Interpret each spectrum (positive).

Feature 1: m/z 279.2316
  67.0549: 0.68 C5H7+
  71.0862: 0.28 C5H11+
  81.0705: 0.87 C6H9+
  85.1017: 0.36 C6H13+
  95.0860: 0.82 C7H11+
  99.0809: 0.26 C6H11O+
  107.0859: 0.16 C8H11+
  109.1015: 0.48 C8H13+
  113.0963: 0.38 C7H13O+
  123.1169: 0.17 C9H15+
  133.1012: 0.18 C10H13+
  137.1326: 0.18 C10H17+
  147.1169: 0.19 C11H15+
  279.2317: 1.00 C18H31O2+ precursor
Call: Ion formula C18H31O2+; adduct and structure open. Elutes at 5.6 min.

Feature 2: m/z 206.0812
  118.0653: 0.78 C8H8N+ (C3H4O3 lost)
  130.0652: 0.58 C9H8N+ indolylmethyl (quinolinium)
  131.0731: 0.06
  132.0809: 0.17 C9H10N+ (C2H2O3 lost)
  144.0807: 0.14 C10H10N+ (CH2O3 lost)
  146.0601: 0.54 C9H8NO+ (C2H4O2 lost)
  160.0757: 0.90 C10H10NO+ (CH2O2 lost)
  170.0600: 0.51 C11H8NO+ (2 H2O lost)
  188.0706: 1.00 C11H10NO2+ (H2O lost)
  206.0812: 0.90 C11H12NO3+ precursor
Call: C11H11NO3, seen as [M+H]+. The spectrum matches Indolelactic acid, O=C(O)C(O)Cc1c[nH]c2ccccc12 (MSI level 2). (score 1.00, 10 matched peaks). Elutes at 2.9 min.

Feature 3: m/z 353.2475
  143.0856: 0.28 C11H11+
  157.1011: 0.11 C12H13+
  183.1171: 0.10 C14H15+
  209.1327: 0.12 C16H17+
  225.1635: 0.23 C17H21+
  235.1481: 0.58 C18H19+
  245.1536: 0.17 C16H21O2+
  253.1585: 0.51 C18H21O+
  271.1691: 0.61 C18H23O2+ (C6H10 lost)
  285.1851: 0.20 C19H25O2+ (C5H8 lost)
  297.1851: 0.28 C20H25O2+ (C4H8 lost)
  317.2263: 0.31 C24H29+ (2 H2O lost)
  335.2370: 0.54 C24H31O+ (H2O lost)
  353.2475: 1.00 C24H33O2+ precursor
Call: Ion formula C24H33O2+; adduct and structure open. Elutes at 4.6 min.

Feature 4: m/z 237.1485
  81.0705: 0.03 C6H9+
  93.0703: 0.03 C7H9+
  95.0860: 0.05 C7H11+
  109.1014: 0.04 C8H13+
  123.0807: 0.03 C8H11O+
  135.0805: 0.15 C9H11O+
  181.0857: 0.08 C10H13O3+ (C4H8 lost)
  191.1428: 0.10 C13H19O+ (CH2O2 lost)
  193.1591: 0.07 C13H21O+ (CO2 lost)
  195.1380: 0.67 C12H19O2+ (C2H2O lost)
  219.1385: 0.03 C14H19O2+ (H2O lost)
  237.1484: 1.00 C14H21O3+ precursor
Call: Ion formula C14H21O3+; adduct and structure open. Elutes at 4.3 min.

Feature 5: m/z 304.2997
  58.0659: 0.18 C3H8N+
  91.0547: 0.56 C7H7+
  212.2373: 0.29 C14H30N+ (C7H8 lost)
  304.2997: 1.00 C21H38N+ precursor
Call: [M]+ of C21H38N: Benzododecinium, CCCCCCCCCCCC[N+](C)(C)Cc1ccccc1, or an isomer much like it. Elutes at 6.2 min.
Structure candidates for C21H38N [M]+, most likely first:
  Benzododecinium, CCCCCCCCCCCC[N+](C)(C)Cc1ccccc1, p=0.97
  other, p=0.03

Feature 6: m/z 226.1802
  67.0549: 0.12 C5H7+
  69.0707: 0.12 C5H9+
  81.0705: 0.31 C6H9+
  83.0861: 0.27 C6H11+
  95.0860: 0.27 C7H11+
  97.1017: 0.19 C7H13+
  107.0858: 0.25 C8H11+
  121.1012: 0.16 C9H13+
  124.1124: 0.11 C8H14N+
  163.1481: 0.37 C12H19+ (CH5NO2 lost)
  180.1747: 0.83 C12H22N+ (CH2O2 lost)
  181.1587: 0.12 C12H21O+ (CH3NO lost)
  198.1849: 0.11
  226.1801: 1.00 C13H24NO2+ precursor
Call: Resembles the [M+H-H2O]+ spectrum of FA 13:1;O2 (m/z 227.1642); the precursor differs by +HN -O. Ion formula C13H24NO2+. Reads as O replaced by NH (such as acid to amide). The link is tentative. Elutes at 4.3 min.

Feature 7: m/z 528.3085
  62.0608: 0.71 C2H8NO+
  67.0550: 0.26 C5H7+
  79.0549: 0.20 C6H7+
  81.0705: 0.23 C6H9+
  91.0547: 0.21 C7H7+
  93.0704: 0.23 C7H9+
  95.0862: 0.19 C7H11+
  98.9846: 0.14 H4O4P+
  105.0703: 0.12 C8H9+
  107.0858: 0.12 C8H11+
  119.0858: 0.17 C9H11+
  131.0856: 0.17 C10H11+
  356.2950: 0.14 C24H38NO+
  387.2891: 1.00 C25H39O3+
Call: Lipid: LPE 22:5 (C27H46NO7P, [M+H]+). Elutes at 6.1 min.

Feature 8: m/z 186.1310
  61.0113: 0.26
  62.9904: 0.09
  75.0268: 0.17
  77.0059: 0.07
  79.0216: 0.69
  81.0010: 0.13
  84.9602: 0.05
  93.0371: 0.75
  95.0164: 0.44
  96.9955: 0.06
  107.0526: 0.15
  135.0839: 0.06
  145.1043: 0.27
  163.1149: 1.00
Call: Unassigned. Elutes at 4.2 min.

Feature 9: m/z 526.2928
  67.0550: 0.32 C5H7+
  79.0549: 0.25 C6H7+
  81.0705: 0.21 C6H9+
  91.0547: 0.29 C7H7+
  93.0704: 0.30 C7H9+
  95.0860: 0.17 C7H11+
  105.0703: 0.18 C8H9+
  107.0859: 0.13 C8H11+
  117.0701: 0.11 C9H9+
  119.0857: 0.17 C9H11+
  131.0857: 0.15 C10H11+
  133.1012: 0.10 C10H13+
  145.1012: 0.08 C11H13+
  385.2737: 1.00 C25H37O3+
Call: Fragments are those of a lysophosphatidylethanolamine. Mass fits LPE 22:6, C27H44NO7P, as [M+H]+. Elutes at 5.9 min.

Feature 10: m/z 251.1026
  60.0451: 0.10 C2H6NO+
  70.0294: 0.13 C3H4NO+
  88.0398: 0.56 C3H6NO2+
  94.0656: 0.55 C6H8N+
  120.0446: 0.13 C7H6NO+
  130.0500: 0.20 C5H8NO3+
  136.0759: 0.07 C8H10NO+
  146.0600: 1.00 C9H8NO+
  150.0548: 0.12 C8H8NO2+
  158.0446: 0.29 C6H8NO4+ (C6H7N lost)
  163.0865: 0.06 C9H11N2O+ (C3H4O3 lost)
  174.0550: 0.66 C10H8NO2+ (C2H7NO2 lost)
  192.0656: 0.27 C10H10NO3+ (C2H5NO lost)
  209.0925: 0.05 C10H13N2O3+ (C2H2O lost)
Call: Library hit: CC(=O)NC(CC(=O)c1ccccc1N)C(=O)O; C12H14N2O4; [M+H]+. No standard was run, so an isomer is possible. Elutes at 2.5 min.

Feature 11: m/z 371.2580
  81.0705: 0.12 C6H9+
  95.0859: 0.13 C7H11+
  119.0859: 0.13 C9H11+
  135.1167: 0.12 C10H15+
  145.1010: 0.12 C11H13+
  147.1168: 0.17 C11H15+
  157.1013: 0.17 C12H13+
  159.1168: 0.22 C12H15+
  175.1114: 0.11 C12H15O+
  211.1479: 0.10 C16H19+
  317.2252: 0.11
  335.2368: 0.44 C24H31O+ (2 H2O lost)
  353.2476: 0.92 C24H33O2+ (H2O lost)
  371.2581: 1.00 C24H35O3+ precursor
Call: Ion formula C24H35O3+; adduct and structure open. Likely class: Steroids and steroid derivatives. Elutes at 4.9 min.

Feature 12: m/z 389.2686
  95.0859: 0.11 C7H11+
  145.1013: 0.12 C11H13+
  197.1328: 0.13 C15H17+
  209.1326: 0.14 C16H17+
  227.1433: 0.14 C16H19O+
  235.1471: 0.19
  245.1538: 0.20 C16H21O2+
  253.1586: 0.19
  271.1698: 0.19 C18H23O2+
  317.2256: 0.28
  335.2370: 0.86 C24H31O+ (3 H2O lost)
  353.2477: 1.00 C24H33O2+ (2 H2O lost)
  371.2576: 0.42 C24H35O3+ (H2O lost)
  389.2734: 0.21 C24H37O4+ precursor
Call: Ion formula C24H37O4+; adduct and structure open. Elutes at 4.6 min.

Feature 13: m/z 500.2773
  62.0608: 1.00 C2H8NO+
  67.0550: 0.39 C5H7+
  79.0548: 0.34 C6H7+
  81.0705: 0.30 C6H9+
  91.0548: 0.39 C7H7+
  93.0704: 0.32 C7H9+
  95.0860: 0.28 C7H11+
  98.9846: 0.19 H4O4P+
  105.0703: 0.26 C8H9+
  117.0701: 0.23 C9H9+
  119.0859: 0.29 C9H11+
  131.0856: 0.31 C10H11+
  145.1013: 0.21 C11H13+
  359.2578: 0.94 C23H35O3+
Call: Fragments are those of a lysophosphatidylethanolamine. Mass fits LPE 20:5, C25H42NO7P, as [M+H]+. Elutes at 5.7 min.

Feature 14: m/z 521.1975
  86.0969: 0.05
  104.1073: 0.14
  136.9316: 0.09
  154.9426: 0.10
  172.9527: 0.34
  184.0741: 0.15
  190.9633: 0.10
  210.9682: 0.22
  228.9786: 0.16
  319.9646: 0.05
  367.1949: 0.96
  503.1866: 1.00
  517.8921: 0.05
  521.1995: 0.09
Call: No annotation. Elutes at 6.0 min.

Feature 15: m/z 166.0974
  84.0451: 0.05 C4H6NO+ (C4H6N2 lost)
  124.0872: 1.00 C6H10N3+ (C2H2O lost)
  125.0712: 0.07 C6H9N2O+ (C2H3N lost)
  142.9670: 0.18
  166.0976: 0.31 C8H12N3O+ precursor
Call: Likely formula C8H11N3O ([M+H]+, ion C8H12N3O+). Elutes at 5.9 min.
Structure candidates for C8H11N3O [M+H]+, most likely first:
  N-(2,5-dimethylpyrimidin-4-yl)acetamide, CC(=O)Nc1nc(C)ncc1C (in silico), p=0.08
  N-(4,6-dimethylpyrimidin-2-yl)acetamide, CC(=O)Nc1nc(C)cc(C)n1, p=0.04
  other, p=0.88

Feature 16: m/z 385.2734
  67.0549: 1.00 C5H7+
  79.0549: 0.91 C6H7+
  81.0705: 0.54 C6H9+
  91.0548: 0.92 C7H7+
  93.0704: 0.86 C7H9+
  95.0860: 0.42 C7H11+
  105.0703: 0.55 C8H9+
  107.0859: 0.35 C8H11+
  117.0701: 0.31 C9H9+
  119.0858: 0.51 C9H11+
  131.0856: 0.40 C10H11+
  133.1014: 0.24 C10H13+
  145.1013: 0.21 C11H13+
  385.2742: 0.56 C25H37O3+ precursor
Call: Ion formula C25H37O3+; adduct and structure open. Elutes at 5.9 min.

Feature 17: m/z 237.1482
  135.0805: 0.73 C9H11O+
  159.1166: 0.05 C12H15+ (C2H6O3 lost)
  177.1273: 0.10 C12H17O+ (C2H4O2 lost)
  181.0859: 1.00 C10H13O3+ (C4H8 lost)
  191.1432: 0.06 C13H19O+ (CH2O2 lost)
  195.1376: 0.05 C12H19O2+ (C2H2O lost)
  237.1479: 0.32 C14H21O3+ precursor
Call: Ion formula C14H21O3+; adduct and structure open. Elutes at 4.7 min.

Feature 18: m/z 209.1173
  57.0706: 0.10 C4H9+
  84.9602: 0.04
  121.0286: 0.04 C7H5O2+ (C5H12O lost)
  135.0441: 0.20 C8H7O2+ (C4H10O lost)
  139.0390: 0.36 C7H7O3+ (C5H10 lost)
  150.0659: 0.03
  153.0546: 0.53 C8H9O3+ (C4H8 lost)
  209.1172: 1.00 C12H17O3+ precursor
Call: Ion formula C12H17O3+; adduct and structure open. Elutes at 4.5 min.

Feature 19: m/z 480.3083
  62.0608: 0.25 C2H8NO+
  67.0549: 0.06 C5H7+
  69.0706: 0.09 C5H9+
  81.0704: 0.07 C6H9+
  83.0861: 0.10 C6H11+
  95.0860: 0.09 C7H11+
  97.1016: 0.08 C7H13+
  109.1017: 0.05 C8H13+
  121.1013: 0.05 C9H13+
  135.1171: 0.05 C10H15+
  155.0102: 0.06 C3H8O5P+
  265.2530: 0.05 C18H33O+
  308.2943: 0.12
  339.2893: 1.00 C21H39O3+
Call: Fragments are those of a lysophosphatidylethanolamine. Mass fits LPE 18:1, C23H46NO7P, as [M+H]+. The chain is known only by its carbons and double bonds. Elutes at 6.3 min.

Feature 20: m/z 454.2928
  57.0343: 0.04 C3H5O+
  57.0707: 0.15 C4H9+
  71.0862: 0.12 C5H11+
  81.0704: 0.05 C6H9+
  83.0861: 0.04 C6H11+
  85.1017: 0.10 C6H13+
  95.0860: 0.08 C7H11+
  109.1015: 0.05 C8H13+
  313.2735: 1.00 C19H37O3+
Call: LPE 16:0, C21H44NO7P, [M+H]+; lysophosphatidylethanolamine by its class-specific fragments. Elutes at 6.1 min.

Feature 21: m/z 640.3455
  67.0549: 0.12 C5H7+
  79.0548: 0.10 C6H7+
  81.0705: 0.17 C6H9+
  95.0861: 0.15 C7H11+
  106.0655: 0.15 C7H8N+
  122.0602: 0.40 C7H8NO+
  134.0602: 0.11 C8H8NO+
  140.0707: 0.29 C7H10NO2+
  152.0706: 0.33 C8H10NO2+
  188.0918: 0.52 C8H14NO4+
  220.0370: 0.17 C7H11NO5P+
  337.2737: 1.00 C21H37O3+
  538.2938: 0.16 C28H45NO7P+
  556.3033: 0.19 C28H47NO8P+ (CH8O4 lost)
Call: Likely formula C29H54NO12P ([M+H]+, ion C29H55NO12P+). Elutes at 5.8 min.
Structure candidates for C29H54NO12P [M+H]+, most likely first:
  CCCCCC=CCC=CCCCCCCCC(=O)OCC(O)COP(=O)(O)OCCNCC1(O)OCC(O)C(O)C1O, p=0.39
  CCCCCC=CCC=CCCCCCCCC(=O)OC(CO)COP(=O)(O)OCCNCC1(O)OCC(O)C(O)C1O, p=0.27
  Hexosyl LPE 18:2, CCCCCC=CCC=CCCCCCCCC(=O)OC(CO)COP(=O)(O)OCCNC1OC(CO)C(O)C(O)C1O, p=0.06
  other, p=0.28

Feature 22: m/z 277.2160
  67.0549: 0.23 C5H7+
  79.0548: 0.22 C6H7+
  81.0705: 0.27 C6H9+
  91.0547: 0.07 C7H7+
  93.0704: 0.48 C7H9+
  95.0860: 0.18 C7H11+
  107.0859: 0.26 C8H11+
  109.1013: 0.06 C8H13+
  121.1014: 0.95 C9H13+
  133.1012: 0.09 C10H13+
  135.1169: 0.55 C10H15+
  147.1167: 0.07 C11H15+
  149.1326: 0.14 C11H17+
  277.2161: 1.00 C18H29O2+ precursor
Call: Ion formula C18H29O2+; adduct and structure open. Elutes at 6.2 min.

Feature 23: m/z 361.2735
  57.0343: 0.38 C3H5O+
  67.0549: 1.00 C5H7+
  69.0706: 0.38 C5H9+
  79.0549: 0.77 C6H7+
  81.0705: 0.89 C6H9+
  91.0548: 0.88 C7H7+
  93.0703: 0.84 C7H9+
  95.0860: 0.77 C7H11+
  105.0702: 0.65 C8H9+
  107.0859: 0.45 C8H11+
  119.0858: 0.74 C9H11+
  121.1013: 0.41 C9H13+
  133.1014: 0.41 C10H13+
  361.2738: 0.47 C23H37O3+ precursor
Call: Ion formula C23H37O3+; adduct and structure open. Elutes at 5.7 min.

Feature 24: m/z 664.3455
  67.0549: 0.24 C5H7+
  79.0548: 0.28 C6H7+
  81.0704: 0.26 C6H9+
  91.0547: 0.32 C7H7+
  106.0655: 0.33 C7H8N+
  119.0857: 0.23 C9H11+
  122.0603: 0.89 C7H8NO+
  140.0706: 0.50 C7H10NO2+
  152.0706: 0.60 C8H10NO2+
  188.0918: 1.00 C8H14NO4+
  220.0368: 0.35 C7H11NO5P+
  361.2737: 0.89 C23H37O3+
  562.2942: 0.23 C30H45NO7P+
  580.3037: 0.30 C30H47NO8P+ (CH8O4 lost)
Call: Likely formula C31H54NO12P ([M+H]+, ion C31H55NO12P+). Elutes at 5.8 min.
Structure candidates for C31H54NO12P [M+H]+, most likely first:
  CCCCCC=CCC=CCC=CCC=CCCCC(=O)OC(CO)COP(=O)(O)OCCNCC1(O)OCC(O)C(O)C1O (in silico), p=0.14
  CCCCCC=CCC=CCC=CCC=CCCCC(=O)OCC(O)COP(=O)(O)OCCNCC1(O)OCC(O)C(O)C1O (in silico), p=0.08
  other, p=0.78

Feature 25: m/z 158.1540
  57.0707: 0.12 C4H9+
  102.0918: 0.44 C5H12NO+ (C4H8 lost)
  158.1540: 1.00 C9H20NO+ precursor
Call: Likely formula C9H19NO ([M+H]+, ion C9H20NO+). Elutes at 4.6 min.

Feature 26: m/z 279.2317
  67.0550: 0.45 C5H7+
  69.0707: 0.11 C5H9+
  81.0705: 0.87 C6H9+
  83.0866: 0.07 C6H11+
  93.0706: 0.10 C7H9+
  95.0860: 1.00 C7H11+
  107.0863: 0.10 C8H11+
  109.1016: 0.49 C8H13+
  121.1017: 0.07 C9H13+
  123.1171: 0.24 C9H15+
  135.1175: 0.06 C10H15+
  137.1330: 0.10 C10H17+
  149.0230: 0.10
  279.2317: 0.35 C18H31O2+ precursor
Call: Ion formula C18H31O2+; adduct and structure open. Likely class: Fatty Acyls. Elutes at 6.0 min.

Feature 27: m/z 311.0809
  68.0501: 0.05
  92.0499: 0.14 C6H6N+
  108.0447: 0.41 C6H6NO+
  154.0610: 0.04 C6H8N3O2+
  155.0688: 0.06
  156.0113: 0.72 C6H6NO2S+
  156.0767: 1.00 C6H10N3O2+
  218.0228: 0.11 C6H8N3O4S+ (C6H7N lost)
  236.0333: 0.07
  245.1031: 0.19 C12H13N4O2+ (H2O2S lost)
  311.0806: 0.96 C12H15N4O4S+ precursor
Call: C12H14N4O4S, seen as [M+H]+. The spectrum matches Sulfadimethoxine, COc1cc(NS(=O)(=O)c2ccc(N)cc2)nc(OC)n1 (MSI level 2). Could also be Sulfadoxine (COc1ncnc(NS(=O)(=O)c2ccc(N)cc2)c1OC). Elutes at 3.6 min.

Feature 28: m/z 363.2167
  97.0653: 0.27 C6H9O+
  107.0859: 0.15 C8H11+
  121.0650: 0.71 C8H9O+
  123.0808: 0.42 C8H11O+
  147.0798: 0.18 C10H11O+
  151.0753: 0.18 C9H11O2+
  159.1171: 0.16 C12H15+
  175.1115: 0.17 C12H15O+
  281.1902: 0.48 C20H25O+ (CH6O4 lost)
  299.2000: 0.29
  309.1845: 0.53 C21H25O2+ (3 H2O lost)
  327.1950: 0.32
  345.2055: 0.43
  363.2162: 1.00 C21H31O5+ precursor
Call: Likely formula C21H30O5 ([M+H]+, ion C21H31O5+). Elutes at 4.1 min.
Structure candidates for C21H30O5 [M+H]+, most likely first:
  Hydrocortisone, CC12CCC(=O)C=C1CCC1C2C(O)CC2(C)C1CCC2(O)C(=O)CO, p=0.13
  6-Hydroxycorticosterone, CC12CCC(=O)C=C1C(O)CC1C2C(O)CC2(C)C(C(=O)CO)CCC12, p=0.07
  CC12CCC(=O)C=C1CCC1C2C(O)CC2(C=O)C(C(O)CO)CCC12, p=0.06
  CC12CCC(=O)C=C1CCC1C2C(O)CC2(C)C(C(=O)C(O)O)CCC12, p=0.05
  other, p=0.69

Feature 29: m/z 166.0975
  84.0449: 0.06 C4H6NO+ (C4H6N2 lost)
  124.0871: 1.00 C6H10N3+ (C2H2O lost)
  125.0711: 0.08 C6H9N2O+ (C2H3N lost)
  142.9670: 0.15
  166.0975: 0.31 C8H12N3O+ precursor
Call: Likely formula C8H11N3O ([M+H]+, ion C8H12N3O+). Elutes at 6.2 min.
Structure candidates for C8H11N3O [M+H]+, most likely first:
  N-(2,5-dimethylpyrimidin-4-yl)acetamide, CC(=O)Nc1nc(C)ncc1C (in silico), p=0.08
  N-(4,6-dimethylpyrimidin-2-yl)acetamide, CC(=O)Nc1nc(C)cc(C)n1, p=0.04
  other, p=0.88

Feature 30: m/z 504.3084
  62.0608: 0.45 C2H8NO+
  67.0549: 0.19 C5H7+
  69.0707: 0.09 C5H9+
  79.0548: 0.09 C6H7+
  81.0705: 0.21 C6H9+
  83.0861: 0.10 C6H11+
  93.0703: 0.18 C7H9+
  95.0861: 0.22 C7H11+
  107.0858: 0.12 C8H11+
  119.0857: 0.08 C9H11+
  135.1168: 0.08 C10H15+
  289.2534: 0.09 C20H33O+
  332.2944: 0.15 C22H38NO+
  363.2889: 1.00 C23H39O3+
Call: Level 3: LPE 20:3 | C25H46NO7P | [M+H]+. Double-bond position and branching are not determined. Elutes at 6.2 min.

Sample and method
Sample origin: Mus musculus
Acquired on: Q Exactive
Method: C18 RP UHPLC, Q Exactive, positive mode
Treatment: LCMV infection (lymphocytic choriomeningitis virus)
Material: blood serum
Extract: 80% methanol
Project: Lab Serum Samples 11122019
Keywords: Mouse, serum
